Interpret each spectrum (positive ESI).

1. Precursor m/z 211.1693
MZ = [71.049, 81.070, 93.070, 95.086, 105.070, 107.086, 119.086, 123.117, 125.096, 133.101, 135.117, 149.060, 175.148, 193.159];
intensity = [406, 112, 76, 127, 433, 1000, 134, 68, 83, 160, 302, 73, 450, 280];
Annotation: Ion C13H23O2+, likely [M+H]+ of C13H22O2; structure open. Retention time: 2.5 min.
Assigned peaks: 193.159 C13H21O+ (H2O lost); 175.148 C13H19+ (2 H2O lost); 135.117 C10H15+ (C3H8O2 lost); 133.101 C10H13+ (C3H10O2 lost); 125.096 C8H13O+ (C5H10O lost); 123.117 C9H15+ (C4H8O2 lost); 107.086 C8H11+ (C5H12O2 lost); 105.070 C8H9+ (C5H14O2 lost); 95.086 C7H11+ (C6H12O2 lost); 93.070 C7H9+ (C6H14O2 lost); 81.070 C6H9+ (C7H14O2 lost); 71.049 C4H7O+ (C9H16O lost)
Ranked candidates for C13H22O2 [M+H]+: CC(=O)CCC=C(C)CCC(=O)C(C)C (in silico): 0.09; C=C1CCC(O)C(C)(C)C1CCC(C)=O: 0.07; 4-(4-hydroxy-2,6,6-trimethylcyclohexen-1-yl)butan-2-one, CC(=O)CCC1=C(C)CC(O)CC1(C)C: 0.04; something else: 0.80

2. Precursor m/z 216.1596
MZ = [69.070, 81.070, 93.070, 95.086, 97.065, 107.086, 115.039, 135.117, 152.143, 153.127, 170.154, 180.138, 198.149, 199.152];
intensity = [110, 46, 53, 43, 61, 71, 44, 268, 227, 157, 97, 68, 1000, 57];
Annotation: Ion C11H22NO3+, likely [M+H]+ of C11H21NO3; structure open. Retention time: 2.5 min.
Assigned peaks: 198.149 C11H20NO2+ (H2O lost); 180.138 C11H18NO+ (2 H2O lost); 170.154 C10H20NO+ (CH2O2 lost); 153.127 C10H17O+ (CH5NO2 lost); 152.143 C10H18N+ (CH2O2 + H2O lost); 135.117 C10H15+ (CH7NO3 lost); 115.039 C5H7O3+ (C6H15N lost); 107.086 C8H11+ (C3H11NO3 lost); 97.065 C6H9O+ (C5H13NO2 lost); 95.086 C7H11+ (C4H11NO3 lost); 93.070 C7H9+ (C4H13NO3 lost); 81.070 C6H9+ (C5H13NO3 lost); 69.070 C5H9+ (C6H13NO3 lost)
Ranked candidates for C11H21NO3 [M+H]+: 11-amino-11-oxoundecanoic acid, NC(=O)CCCCCCCCCC(=O)O (in silico): 0.19; 11-amino-2-oxoundecanoic acid, NCCCCCCCCCC(=O)C(=O)O: 0.03; something else: 0.78

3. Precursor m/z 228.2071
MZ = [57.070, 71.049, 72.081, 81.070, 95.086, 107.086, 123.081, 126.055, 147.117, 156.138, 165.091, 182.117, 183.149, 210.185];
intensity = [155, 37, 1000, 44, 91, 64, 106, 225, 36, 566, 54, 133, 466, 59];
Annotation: Composition C12H26N3O+; not identified further. Retention time: 2.5 min.
Assigned peaks: 183.149 C10H19N2O+ (C2H7N lost); 156.138 C9H18NO+ (C3H8N2 lost); 123.081 C8H11O+ (C4H15N3 lost); 107.086 C8H11+ (C4H15N3O lost); 95.086 C7H11+ (C5H15N3O lost); 81.070 C6H9+ (C6H17N3O lost); 72.081 C4H10N+ (C8H16N2O lost); 57.070 C4H9+ (C8H17N3O lost)

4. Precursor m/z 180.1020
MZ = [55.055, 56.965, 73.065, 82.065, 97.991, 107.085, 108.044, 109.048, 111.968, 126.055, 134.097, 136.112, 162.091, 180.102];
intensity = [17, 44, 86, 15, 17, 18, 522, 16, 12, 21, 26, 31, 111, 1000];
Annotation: Composition C10H14NO2+; not identified further. Retention time: 2.5 min.
Assigned peaks: 180.102 precursor; 162.091 C10H12NO+ (H2O lost); 136.112 C9H14N+ (CO2 lost); 134.097 C9H12N+ (CH2O2 lost); 126.055 C6H8NO2+ (C4H6 lost); 108.044 C6H6NO+ (C4H8O lost); 73.065 C4H9O+ (C6H5NO lost)

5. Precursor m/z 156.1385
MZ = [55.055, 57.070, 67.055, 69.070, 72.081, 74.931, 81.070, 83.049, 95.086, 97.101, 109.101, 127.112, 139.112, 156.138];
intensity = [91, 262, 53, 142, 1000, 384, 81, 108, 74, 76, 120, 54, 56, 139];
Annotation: Composition C9H18NO+; not identified further. Retention time: 2.5 min.
Assigned peaks: 156.138 precursor; 139.112 C9H15O+ (NH3 lost); 127.112 C8H15O+ (CH3N lost); 109.101 C8H13+ (CH5NO lost); 97.101 C7H13+ (C2H5NO lost); 95.086 C7H11+ (C2H7NO lost); 83.049 C5H7O+ (C4H11N lost); 81.070 C6H9+ (C3H9NO lost); 72.081 C4H10N+ (C5H8O lost); 69.070 C5H9+ (C4H9NO lost); 67.055 C5H7+ (C4H11NO lost); 57.070 C4H9+ (C5H9NO lost); 55.055 C4H7+ (C5H11NO lost)
Ranked candidates: Imagabalin, CCCC(C)CC(N)CC(=O)O as [M+H-H2O]+: 0.25; 3-methyl-N-(2-methylprop-2-enyl)butanamide, C=C(C)CNC(=O)CC(C)C as [M+H]+: 0.05; something else: 0.70

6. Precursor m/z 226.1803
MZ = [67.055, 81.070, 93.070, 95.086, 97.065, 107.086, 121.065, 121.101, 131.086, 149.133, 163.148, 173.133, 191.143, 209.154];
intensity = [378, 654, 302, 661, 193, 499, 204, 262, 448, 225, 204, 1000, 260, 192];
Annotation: Composition C13H24NO2+; not identified further. Retention time: 2.5 min.
Assigned peaks: 209.154 C13H21O2+ (NH3 lost); 191.143 C13H19O+ (H2O + NH3 lost); 173.133 C13H17+ (2 H2O + NH3 lost); 163.148 C12H19+ (CH5NO2 lost); 149.133 C11H17+ (C2H7NO2 lost); 131.086 C10H11+ (C3H13NO2 lost); 121.101 C9H13+ (C4H11NO2 lost); 121.065 C8H9O+ (C5H15NO lost); 107.086 C8H11+ (C5H13NO2 lost); 97.065 C6H9O+ (C7H15NO lost); 95.086 C7H11+ (C6H13NO2 lost); 93.070 C7H9+ (C6H15NO2 lost); 81.070 C6H9+ (C7H15NO2 lost); 67.055 C5H7+ (C8H17NO2 lost)

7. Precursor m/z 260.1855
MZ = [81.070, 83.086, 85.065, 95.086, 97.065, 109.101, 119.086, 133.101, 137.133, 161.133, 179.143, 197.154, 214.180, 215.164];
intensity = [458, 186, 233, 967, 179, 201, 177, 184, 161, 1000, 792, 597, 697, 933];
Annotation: Composition C13H26NO4+; not identified further. Retention time: 2.6 min.
Assigned peaks: 215.164 C12H23O3+ (CH3NO lost); 214.180 C12H24NO2+ (CH2O2 lost); 197.154 C12H21O2+ (CH5NO2 lost); 179.143 C12H19O+ (CH7NO3 lost); 161.133 C12H17+ (CH9NO4 lost); 137.133 C10H17+ (C3H9NO4 lost); 133.101 C10H13+ (C3H13NO4 lost); 119.086 C9H11+ (C4H15NO4 lost); 109.101 C8H13+ (C5H13NO4 lost); 97.065 C6H9O+ (C7H17NO3 lost); 95.086 C7H11+ (C6H15NO4 lost); 85.065 C5H9O+ (C8H17NO3 lost); 83.086 C6H11+ (C7H15NO4 lost); 81.070 C6H9+ (C7H17NO4 lost)

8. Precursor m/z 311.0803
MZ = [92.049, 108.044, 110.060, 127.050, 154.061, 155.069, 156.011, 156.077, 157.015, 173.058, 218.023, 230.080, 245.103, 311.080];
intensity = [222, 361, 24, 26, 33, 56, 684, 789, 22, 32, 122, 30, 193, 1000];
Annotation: [M+H]+, C12H14N4O4S, COc1cc(NS(=O)(=O)c2ccc(N)cc2)nc(OC)n1, Sulfadimethoxine [level 2] Alternative with the same formula: Sulfadoxine (COc1ncnc(NS(=O)(=O)c2ccc(N)cc2)c1OC). (Benzene and substituted derivatives). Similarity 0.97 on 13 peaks. Retention time: 2.6 min.
Assigned peaks: 311.080 precursor; 245.103 C12H13N4O2+ (H2O2S lost); 218.023 C6H8N3O4S+ (C6H7N lost); 156.077 C6H10N3O2+ (C6H5NO2S lost); 156.011 C6H6NO2S+ (C6H9N3O2 lost); 154.061 C6H8N3O2+ (C6H7NO2S lost); 127.050 C5H7N2O2+ (C7H8N2O2S lost); 110.060 C6H8NO+; 108.044 C6H6NO+; 92.049 C6H6N+

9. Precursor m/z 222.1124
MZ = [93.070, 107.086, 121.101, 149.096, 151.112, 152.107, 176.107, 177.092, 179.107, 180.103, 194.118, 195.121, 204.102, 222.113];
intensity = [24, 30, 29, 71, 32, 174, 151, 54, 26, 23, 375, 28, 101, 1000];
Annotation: Ion C12H16NO3+, likely [M+H]+ of C12H15NO3; structure open. Retention time: 2.6 min.
Assigned peaks: 222.113 precursor; 204.102 C12H14NO2+ (H2O lost); 194.118 C11H16NO2+ (CO lost); 180.103 C10H14NO2+ (C2H2O lost); 179.107 C11H15O2+ (HNCO lost); 177.092 C11H13O2+ (CH3NO lost); 176.107 C11H14NO+ (CH2O2 lost); 152.107 C9H14NO+ (C3H2O2 lost); 151.112 C10H15O+ (C2HNO2 lost); 149.096 C10H13O+ (C2H3NO2 lost); 121.101 C9H13+ (C3H3NO3 lost); 107.086 C8H11+ (C4H5NO3 lost); 93.070 C7H9+ (C5H7NO3 lost)
Ranked candidates for C12H15NO3 [M+H]+: CC1CC2(C)CC(=O)C1C1C(=O)NC(=O)C12: 0.08; CC12CN3CC(C)(C1=O)C(=O)C(C)(C3)C2=O: 0.06; something else: 0.86

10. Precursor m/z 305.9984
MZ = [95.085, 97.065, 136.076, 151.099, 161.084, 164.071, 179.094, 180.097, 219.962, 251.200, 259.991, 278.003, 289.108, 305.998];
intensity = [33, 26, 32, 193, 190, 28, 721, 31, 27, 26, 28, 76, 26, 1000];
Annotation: Unknown. Retention time: 2.6 min.

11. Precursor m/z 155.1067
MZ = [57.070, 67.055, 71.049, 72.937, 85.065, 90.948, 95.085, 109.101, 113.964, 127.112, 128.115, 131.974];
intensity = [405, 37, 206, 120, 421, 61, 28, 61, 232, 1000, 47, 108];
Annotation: Composition C9H15O2+; not identified further. Possibly formed in the source. Retention time: 2.6 min.
Assigned peaks: 127.112 C8H15O+ (CO lost); 109.101 C8H13+ (CH2O2 lost); 85.065 C5H9O+ (C4H6O lost); 71.049 C4H7O+ (C5H8O lost); 57.070 C4H9+ (C5H6O2 lost)

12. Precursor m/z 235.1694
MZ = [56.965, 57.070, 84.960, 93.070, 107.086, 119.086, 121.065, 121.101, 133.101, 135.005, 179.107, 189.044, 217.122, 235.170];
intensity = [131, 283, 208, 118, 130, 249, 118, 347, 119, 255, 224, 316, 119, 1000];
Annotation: Composition C15H23O2+; not identified further. Retention time: 2.7 min.
Assigned peaks: 235.170 precursor; 179.107 C11H15O2+ (C4H8 lost); 133.101 C10H13+ (C5H10O2 lost); 121.101 C9H13+ (C6H10O2 lost); 121.065 C8H9O+ (C7H14O lost); 119.086 C9H11+ (C6H12O2 lost); 107.086 C8H11+ (C7H12O2 lost); 93.070 C7H9+ (C8H14O2 lost); 57.070 C4H9+ (C11H14O2 lost)

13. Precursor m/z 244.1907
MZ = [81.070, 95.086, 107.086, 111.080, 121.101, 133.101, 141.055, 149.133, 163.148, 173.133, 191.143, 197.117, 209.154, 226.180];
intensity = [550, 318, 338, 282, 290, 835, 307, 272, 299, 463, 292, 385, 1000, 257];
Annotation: Composition C13H26NO3+; not identified further. Retention time: 2.7 min.
Assigned peaks: 226.180 C13H24NO2+ (H2O lost); 209.154 C13H21O2+ (H2O + NH3 lost); 191.143 C13H19O+ (2 H2O + NH3 lost); 173.133 C13H17+ (H9NO3 lost); 163.148 C12H19+ (CH7NO3 lost); 149.133 C11H17+ (C2H9NO3 lost); 133.101 C10H13+ (C3H13NO3 lost); 121.101 C9H13+ (C4H13NO3 lost); 111.080 C7H11O+ (C6H15NO2 lost); 107.086 C8H11+ (C5H15NO3 lost); 95.086 C7H11+ (C6H15NO3 lost); 81.070 C6H9+ (C7H17NO3 lost)

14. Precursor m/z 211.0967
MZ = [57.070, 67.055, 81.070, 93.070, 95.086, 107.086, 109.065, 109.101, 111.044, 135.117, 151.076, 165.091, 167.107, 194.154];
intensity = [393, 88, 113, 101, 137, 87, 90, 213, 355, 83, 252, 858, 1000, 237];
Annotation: Ion C11H15O4+, likely [M+H]+ of C11H14O4; structure open. Retention time: 2.7 min.
Assigned peaks: 167.107 C10H15O2+ (CO2 lost); 165.091 C10H13O2+ (CH2O2 lost); 151.076 C9H11O2+ (C2H4O2 lost); 111.044 C6H7O2+ (C5H8O2 lost); 109.101 C8H13+ (C3H2O4 lost); 109.065 C7H9O+ (C4H6O3 lost); 107.086 C8H11+ (C3H4O4 lost); 95.086 C7H11+ (C4H4O4 lost); 93.070 C7H9+ (C4H6O4 lost); 81.070 C6H9+ (C5H6O4 lost); 67.055 C5H7+ (C6H8O4 lost); 57.070 C4H9+ (C7H6O4 lost)

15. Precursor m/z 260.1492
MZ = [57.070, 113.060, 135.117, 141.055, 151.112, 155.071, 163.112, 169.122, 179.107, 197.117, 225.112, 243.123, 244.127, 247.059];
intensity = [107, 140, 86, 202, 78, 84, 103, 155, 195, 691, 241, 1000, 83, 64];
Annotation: Composition C12H22NO5+; not identified further. Retention time: 2.7 min.
Assigned peaks: 243.123 C12H19O5+ (NH3 lost); 225.112 C12H17O4+ (H2O + NH3 lost); 197.117 C11H17O3+ (CH5NO2 lost); 179.107 C11H15O2+ (CH7NO3 lost); 169.122 C10H17O2+ (C2H5NO3 lost); 163.112 C11H15O+ (CH7NO4 lost); 155.071 C8H11O3+ (C4H11NO2 lost); 151.112 C10H15O+ (C2H7NO4 lost); 141.055 C7H9O3+ (C5H13NO2 lost); 135.117 C10H15+ (C2H7NO5 lost); 113.060 C6H9O2+ (C6H13NO3 lost); 57.070 C4H9+

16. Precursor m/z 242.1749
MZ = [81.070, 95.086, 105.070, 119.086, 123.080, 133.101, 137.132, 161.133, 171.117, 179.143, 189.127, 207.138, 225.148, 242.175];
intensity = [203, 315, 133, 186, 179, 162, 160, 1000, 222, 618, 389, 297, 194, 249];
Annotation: Composition C13H24NO3+; not identified further. Retention time: 2.7 min.
Assigned peaks: 242.175 precursor; 225.148 C13H21O3+ (NH3 lost); 207.138 C13H19O2+ (H2O + NH3 lost); 189.127 C13H17O+ (2 H2O + NH3 lost); 179.143 C12H19O+ (CH5NO2 lost); 171.117 C13H15+ (H9NO3 lost); 161.133 C12H17+ (CH7NO3 lost); 137.132 C10H17+ (C3H7NO3 lost); 133.101 C10H13+ (C3H11NO3 lost); 123.080 C8H11O+ (C5H13NO2 lost); 119.086 C9H11+ (C4H13NO3 lost); 105.070 C8H9+ (C5H15NO3 lost); 95.086 C7H11+ (C6H13NO3 lost); 81.070 C6H9+ (C7H15NO3 lost)

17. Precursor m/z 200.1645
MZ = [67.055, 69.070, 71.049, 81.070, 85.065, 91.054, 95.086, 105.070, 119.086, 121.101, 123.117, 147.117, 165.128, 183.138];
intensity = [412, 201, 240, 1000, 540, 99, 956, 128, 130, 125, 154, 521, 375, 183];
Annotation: Composition C11H22NO2+; not identified further. Retention time: 2.7 min.
Assigned peaks: 183.138 C11H19O2+ (NH3 lost); 165.128 C11H17O+ (H2O + NH3 lost); 147.117 C11H15+ (2 H2O + NH3 lost); 123.117 C9H15+ (C2H7NO2 lost); 121.101 C9H13+ (C2H9NO2 lost); 119.086 C9H11+ (C2H11NO2 lost); 105.070 C8H9+ (C3H13NO2 lost); 95.086 C7H11+ (C4H11NO2 lost); 91.054 C7H7+ (C4H15NO2 lost); 85.065 C5H9O+ (C6H13NO lost); 81.070 C6H9+ (C5H13NO2 lost); 71.049 C4H7O+ (C7H15NO lost); 69.070 C5H9+ (C6H13NO2 lost); 67.055 C5H7+ (C6H15NO2 lost)

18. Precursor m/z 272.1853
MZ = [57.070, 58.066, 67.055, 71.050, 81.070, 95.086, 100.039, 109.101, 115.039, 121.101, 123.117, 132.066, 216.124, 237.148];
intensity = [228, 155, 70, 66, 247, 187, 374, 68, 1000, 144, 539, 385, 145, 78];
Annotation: Composition C14H26NO4+; not identified further. Likely class: Fatty Acyls. Retention time: 2.7 min.
Assigned peaks: 237.148 C14H21O3+ (H2O + NH3 lost); 216.124 C10H18NO4+ (C4H8 lost); 132.066 C5H10NO3+ (C9H16O lost); 123.117 C9H15+ (C5H11NO4 lost); 121.101 C9H13+ (C5H13NO4 lost); 115.039 C5H7O3+ (C9H19NO lost); 109.101 C8H13+ (C6H13NO4 lost); 100.039 C4H6NO2+ (C10H20O2 lost); 95.086 C7H11+ (C7H15NO4 lost); 81.070 C6H9+ (C8H17NO4 lost); 71.050 C4H7O+; 67.055 C5H7+; 58.066 C3H8N+; 57.070 C4H9+

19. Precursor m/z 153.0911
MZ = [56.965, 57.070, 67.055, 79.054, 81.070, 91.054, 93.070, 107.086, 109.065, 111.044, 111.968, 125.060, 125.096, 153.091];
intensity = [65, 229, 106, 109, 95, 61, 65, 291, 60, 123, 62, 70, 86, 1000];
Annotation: Composition C9H13O2+; not identified further. Retention time: 2.7 min.
Assigned peaks: 153.091 precursor; 125.096 C8H13O+ (CO lost); 125.060 C7H9O2+ (C2H4 lost); 111.044 C6H7O2+ (C3H6 lost); 109.065 C7H9O+ (C2H4O lost); 107.086 C8H11+ (CH2O2 lost); 93.070 C7H9+ (C2H4O2 lost); 91.054 C7H7+ (C2H6O2 lost); 81.070 C6H9+ (C3H4O2 lost); 79.054 C6H7+ (C3H6O2 lost); 67.055 C5H7+ (C4H6O2 lost); 57.070 C4H9+ (C5H4O2 lost)

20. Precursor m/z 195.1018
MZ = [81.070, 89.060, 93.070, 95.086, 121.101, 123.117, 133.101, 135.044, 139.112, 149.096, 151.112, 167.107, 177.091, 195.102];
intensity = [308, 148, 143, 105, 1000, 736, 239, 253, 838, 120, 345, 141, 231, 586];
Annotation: Composition C11H15O3+; not identified further. Retention time: 2.8 min.
Assigned peaks: 195.102 precursor; 177.091 C11H13O2+ (H2O lost); 167.107 C10H15O2+ (CO lost); 151.112 C10H15O+ (CO2 lost); 149.096 C10H13O+ (CH2O2 lost); 139.112 C9H15O+ (C2O2 lost); 135.044 C8H7O2+ (C3H8O lost); 133.101 C10H13+ (CH2O3 lost); 123.117 C9H15+ (C2O3 lost); 121.101 C9H13+ (C2H2O3 lost); 95.086 C7H11+ (C4H4O3 lost); 93.070 C7H9+ (C4H6O3 lost); 81.070 C6H9+ (C5H6O3 lost)

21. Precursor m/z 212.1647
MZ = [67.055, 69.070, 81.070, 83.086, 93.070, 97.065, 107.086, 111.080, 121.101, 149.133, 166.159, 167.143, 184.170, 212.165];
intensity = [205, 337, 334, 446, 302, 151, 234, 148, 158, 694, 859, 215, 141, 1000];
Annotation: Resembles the [M+H-H2O]+ spectrum of Dodecanedioic acid (O=C(O)CCCCCCCCCCC(=O)O, m/z 213.1485); the precursor differs by +HN -O. That gives C12H22NO2+. Likely change: O replaced by NH (such as acid to amide). The scaffold is a hypothesis. Retention time: 2.8 min.
Assigned peaks: 212.165 precursor; 167.143 C11H19O+ (CH3NO lost); 166.159 C11H20N+ (CH2O2 lost); 149.133 C11H17+ (CH5NO2 lost); 121.101 C9H13+ (C3H9NO2 lost); 111.080 C7H11O+ (C5H11NO lost); 107.086 C8H11+ (C4H11NO2 lost); 97.065 C6H9O+ (C6H13NO lost); 93.070 C7H9+ (C5H13NO2 lost); 83.086 C6H11+ (C6H11NO2 lost); 81.070 C6H9+ (C6H13NO2 lost); 69.070 C5H9+ (C7H13NO2 lost); 67.055 C5H7+ (C7H15NO2 lost)

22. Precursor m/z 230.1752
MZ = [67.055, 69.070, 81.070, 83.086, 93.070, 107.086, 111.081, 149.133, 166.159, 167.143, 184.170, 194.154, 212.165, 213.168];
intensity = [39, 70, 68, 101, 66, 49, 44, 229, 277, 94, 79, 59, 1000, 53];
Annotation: Ion C12H24NO3+, likely [M+H]+ of C12H23NO3; structure open. Likely class: Fatty Acyls. Retention time: 2.8 min.
Assigned peaks: 212.165 C12H22NO2+ (H2O lost); 194.154 C12H20NO+ (2 H2O lost); 184.170 C11H22NO+ (CH2O2 lost); 167.143 C11H19O+ (CH5NO2 lost); 166.159 C11H20N+ (CH2O2 + H2O lost); 149.133 C11H17+ (CH7NO3 lost); 111.081 C7H11O+ (C5H13NO2 lost); 107.086 C8H11+ (C4H13NO3 lost); 93.070 C7H9+ (C5H15NO3 lost); 83.086 C6H11+ (C6H13NO3 lost); 81.070 C6H9+ (C6H15NO3 lost); 69.070 C5H9+ (C7H15NO3 lost)
Ranked candidates for C12H23NO3 [M+H]+: 12-amino-12-oxododecanoic acid, NC(=O)CCCCCCCCCCC(=O)O (in silico): 0.21; something else: 0.79

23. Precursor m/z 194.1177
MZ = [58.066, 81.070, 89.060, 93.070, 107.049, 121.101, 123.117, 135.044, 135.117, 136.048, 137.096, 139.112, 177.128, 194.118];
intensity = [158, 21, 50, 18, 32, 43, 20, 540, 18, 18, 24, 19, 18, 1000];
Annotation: Composition C11H16NO2+; not identified further. Retention time: 2.8 min.
Assigned peaks: 194.118 precursor; 137.096 C9H13O+ (C2H3NO lost); 135.044 C8H7O2+ (C3H9N lost); 121.101 C9H13+ (C2H3NO2 lost); 107.049 C7H7O+ (C4H9NO lost); 58.066 C3H8N+ (C8H8O2 lost)
Ranked candidates for C11H16NO2 [M]+: (4-carboxyphenyl)methyl-trimethylazanium, C[N+](C)(C)Cc1ccc(C(=O)O)cc1: 0.30; something else: 0.70

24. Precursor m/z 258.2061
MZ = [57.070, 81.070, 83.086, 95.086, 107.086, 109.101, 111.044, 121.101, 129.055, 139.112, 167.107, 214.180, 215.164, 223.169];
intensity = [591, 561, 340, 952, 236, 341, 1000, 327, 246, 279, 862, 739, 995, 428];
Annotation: Composition C14H28NO3+; not identified further. Retention time: 2.8 min.
Assigned peaks: 223.169 C14H23O2+ (H2O + NH3 lost); 215.164 C12H23O3+ (C2H5N lost); 214.180 C12H24NO2+ (C2H4O lost); 139.112 C9H15O+ (C5H13NO2 lost); 129.055 C6H9O3+ (C8H19N lost); 121.101 C9H13+ (C5H15NO3 lost); 111.044 C6H7O2+ (C8H21NO lost); 109.101 C8H13+ (C6H15NO3 lost); 107.086 C8H11+ (C6H17NO3 lost); 95.086 C7H11+ (C7H17NO3 lost); 83.086 C6H11+ (C8H17NO3 lost); 81.070 C6H9+ (C8H19NO3 lost); 57.070 C4H9+

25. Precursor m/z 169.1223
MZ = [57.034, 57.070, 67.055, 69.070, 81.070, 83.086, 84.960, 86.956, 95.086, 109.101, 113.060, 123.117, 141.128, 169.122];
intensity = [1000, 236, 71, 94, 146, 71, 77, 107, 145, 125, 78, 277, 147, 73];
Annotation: Composition C10H17O2+; not identified further. Retention time: 2.8 min.
Assigned peaks: 169.122 precursor; 141.128 C9H17O+ (CO lost); 123.117 C9H15+ (CH2O2 lost); 113.060 C6H9O2+ (C4H8 lost); 109.101 C8H13+ (C2H4O2 lost); 95.086 C7H11+ (C3H6O2 lost); 83.086 C6H11+ (C4H6O2 lost); 81.070 C6H9+ (C4H8O2 lost); 69.070 C5H9+ (C5H8O2 lost); 67.055 C5H7+ (C5H10O2 lost); 57.070 C4H9+ (C6H8O2 lost); 57.034 C3H5O+ (C7H12O lost)

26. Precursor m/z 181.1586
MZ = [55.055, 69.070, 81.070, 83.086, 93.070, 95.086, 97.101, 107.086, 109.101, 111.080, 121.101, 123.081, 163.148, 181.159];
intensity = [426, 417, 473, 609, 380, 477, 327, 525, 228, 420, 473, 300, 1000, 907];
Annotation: Composition C12H21O+; not identified further. Retention time: 2.8 min.
Assigned peaks: 181.159 precursor; 163.148 C12H19+ (H2O lost); 123.081 C8H11O+ (C4H10 lost); 121.101 C9H13+ (C3H8O lost); 111.080 C7H11O+ (C5H10 lost); 109.101 C8H13+ (C4H8O lost); 107.086 C8H11+ (C4H10O lost); 97.101 C7H13+ (C5H8O lost); 95.086 C7H11+ (C5H10O lost); 93.070 C7H9+ (C5H12O lost); 83.086 C6H11+ (C6H10O lost); 81.070 C6H9+ (C6H12O lost); 69.070 C5H9+ (C7H12O lost); 55.055 C4H7+ (C8H14O lost)

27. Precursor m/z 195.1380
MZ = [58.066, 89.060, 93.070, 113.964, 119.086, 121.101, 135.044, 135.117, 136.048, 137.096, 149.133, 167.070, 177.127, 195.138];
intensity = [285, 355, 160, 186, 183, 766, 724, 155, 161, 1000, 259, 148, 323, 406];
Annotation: Composition C12H19O2+; not identified further. Retention time: 2.8 min.
Assigned peaks: 195.138 precursor; 177.127 C12H17O+ (H2O lost); 149.133 C11H17+ (CH2O2 lost); 137.096 C9H13O+ (C3H6O lost); 135.117 C10H15+ (C2H4O2 lost); 121.101 C9H13+ (C3H6O2 lost); 119.086 C9H11+ (C3H8O2 lost); 93.070 C7H9+ (C5H10O2 lost)

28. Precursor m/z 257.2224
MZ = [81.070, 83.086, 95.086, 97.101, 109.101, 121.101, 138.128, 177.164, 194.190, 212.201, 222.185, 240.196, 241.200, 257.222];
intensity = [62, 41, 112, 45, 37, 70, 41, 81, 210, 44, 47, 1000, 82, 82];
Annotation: Composition C14H29N2O2+; not identified further. Likely class: Fatty Acyls. Retention time: 2.9 min.
Assigned peaks: 257.222 precursor; 240.196 C14H26NO2+ (NH3 lost); 222.185 C14H24NO+ (H2O + NH3 lost); 212.201 C13H26NO+ (CH3NO lost); 194.190 C13H24N+ (CH5NO2 lost); 177.164 C13H21+ (CH8N2O2 lost); 138.128 C9H16N+ (C5H13NO2 lost); 121.101 C9H13+ (C5H16N2O2 lost); 97.101 C7H13+ (C7H16N2O2 lost); 95.086 C7H11+ (C7H18N2O2 lost); 83.086 C6H11+ (C8H18N2O2 lost); 81.070 C6H9+ (C8H20N2O2 lost)

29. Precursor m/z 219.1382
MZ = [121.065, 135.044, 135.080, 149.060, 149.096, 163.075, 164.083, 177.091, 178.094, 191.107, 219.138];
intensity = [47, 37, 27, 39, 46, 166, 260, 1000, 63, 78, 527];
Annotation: Composition C14H19O2+; not identified further. Retention time: 2.9 min.
Assigned peaks: 219.138 precursor; 191.107 C12H15O2+ (C2H4 lost); 177.091 C11H13O2+ (C3H6 lost); 164.083 C10H12O2+•; 163.075 C10H11O2+ (C4H8 lost); 149.096 C10H13O+ (C4H6O lost); 121.065 C8H9O+ (C6H10O lost)
Ranked candidates for C14H18O2 [M+H]+: 2,2,7,7-tetramethyl-3,6-dihydrofuro[3,2-g][1]benzofuran, CC1(C)Cc2ccc3c(c2O1)OC(C)(C)C3: 0.06; 3,8-dimethyl-2,3,4,7,8,9-hexahydropyrano[2,3-g]chromene, CC1COc2cc3c(cc2C1)OCC(C)C3: 0.05; 2,2-dimethyl-7-(2-methylprop-2-enoxy)-3H-1-benzofuran, C=C(C)COc1cccc2c1OC(C)(C)C2: 0.04; something else: 0.85

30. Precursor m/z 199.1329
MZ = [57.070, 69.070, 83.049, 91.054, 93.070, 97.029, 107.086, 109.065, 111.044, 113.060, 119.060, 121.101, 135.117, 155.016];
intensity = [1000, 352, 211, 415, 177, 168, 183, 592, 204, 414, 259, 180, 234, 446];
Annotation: Ion C11H19O3+, likely [M+H]+ of C11H18O3; structure open. Retention time: 2.9 min.
Assigned peaks: 135.117 C10H15+ (CH2O2 + H2O lost); 121.101 C9H13+ (C2H6O3 lost); 113.060 C6H9O2+ (C5H10O lost); 111.044 C6H7O2+ (C5H12O lost); 109.065 C7H9O+ (C4H10O2 lost); 107.086 C8H11+ (C3H8O3 lost); 97.029 C5H5O2+ (C6H14O lost); 93.070 C7H9+ (C4H10O3 lost); 91.054 C7H7+ (C4H12O3 lost); 83.049 C5H7O+ (C6H12O2 lost); 69.070 C5H9+ (C6H10O3 lost); 57.070 C4H9+ (C7H10O3 lost)

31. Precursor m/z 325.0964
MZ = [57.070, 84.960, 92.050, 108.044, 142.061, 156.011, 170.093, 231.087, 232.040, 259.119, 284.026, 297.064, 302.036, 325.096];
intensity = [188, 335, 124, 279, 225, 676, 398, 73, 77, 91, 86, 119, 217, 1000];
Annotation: Ion C13H17N4O4S+, likely [M+H]+ of C13H16N4O4S; structure open. Likely class: Benzene and substituted derivatives. Retention time: 2.9 min.
Assigned peaks: 325.096 precursor; 297.064 C11H13N4O4S+ (C2H4 lost); 259.119 C13H15N4O2+ (H2O2S lost); 232.040 C7H10N3O4S+ (C6H7N lost); 231.087 C11H11N4O2+ (C2H6O2S lost); 170.093 C7H12N3O2+ (C6H5NO2S lost); 156.011 C6H6NO2S+ (C7H11N3O2 lost); 142.061 C5H8N3O2+ (C8H9NO2S lost); 108.044 C6H6NO+; 92.050 C6H6N+; 57.070 C4H9+
Ranked candidates for C13H16N4O4S [M+H]+: CCOc1nc(NS(=O)(=O)c2ccc(N)cc2)cc(OC)n1 (in silico): 0.09; CCOc1cc(NS(=O)(=O)c2ccc(N)cc2)nc(OC)n1 (in silico): 0.05; CCOc1cc(OC)nc(NS(=O)(=O)c2ccc(N)cc2)n1 (in silico): 0.03; something else: 0.83

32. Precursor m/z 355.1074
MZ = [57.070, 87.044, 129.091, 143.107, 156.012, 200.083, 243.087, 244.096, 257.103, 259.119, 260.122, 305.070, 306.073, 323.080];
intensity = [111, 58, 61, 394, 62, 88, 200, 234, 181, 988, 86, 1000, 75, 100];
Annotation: Ion C14H19N4O5S+, likely [M+H]+ of C14H18N4O5S; structure open. Retention time: 2.9 min.
Assigned peaks: 323.080 C13H15N4O4S+ (CH4O lost); 305.070 C13H13N4O3S+ (CH6O2 lost); 259.119 C13H15N4O2+ (CH4O3S lost); 257.103 C13H13N4O2+ (CH6O3S lost); 244.096 C12H12N4O2+•; 243.087 C12H11N4O2+ (C2H8O3S lost); 200.083 C11H10N3O+ (C3H9NO4S lost); 156.012 C6H6NO2S+ (C8H13N3O3 lost); 143.107 C8H15O2+; 129.091 C7H13O2+; 87.044 C4H7O2+; 57.070 C4H9+

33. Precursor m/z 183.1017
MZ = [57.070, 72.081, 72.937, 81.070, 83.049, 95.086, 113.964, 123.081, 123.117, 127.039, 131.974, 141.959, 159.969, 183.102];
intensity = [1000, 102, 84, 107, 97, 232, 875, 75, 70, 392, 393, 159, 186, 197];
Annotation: Ion C10H15O3+, likely [M+H]+ of C10H14O3; structure open. Retention time: 3.0 min.
Assigned peaks: 183.102 precursor; 127.039 C6H7O3+ (C4H8 lost); 123.081 C8H11O+ (C2H4O2 lost); 95.086 C7H11+ (C3H4O3 lost); 83.049 C5H7O+ (C5H8O2 lost); 81.070 C6H9+ (C4H6O3 lost); 57.070 C4H9+ (C6H6O3 lost)

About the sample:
Source given for the study: environmental samples
Mass spectrometer: Q Exactive
Preparation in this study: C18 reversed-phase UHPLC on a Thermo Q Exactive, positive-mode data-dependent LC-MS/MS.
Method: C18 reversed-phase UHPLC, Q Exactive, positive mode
Title: EMP 500 Metabolomics
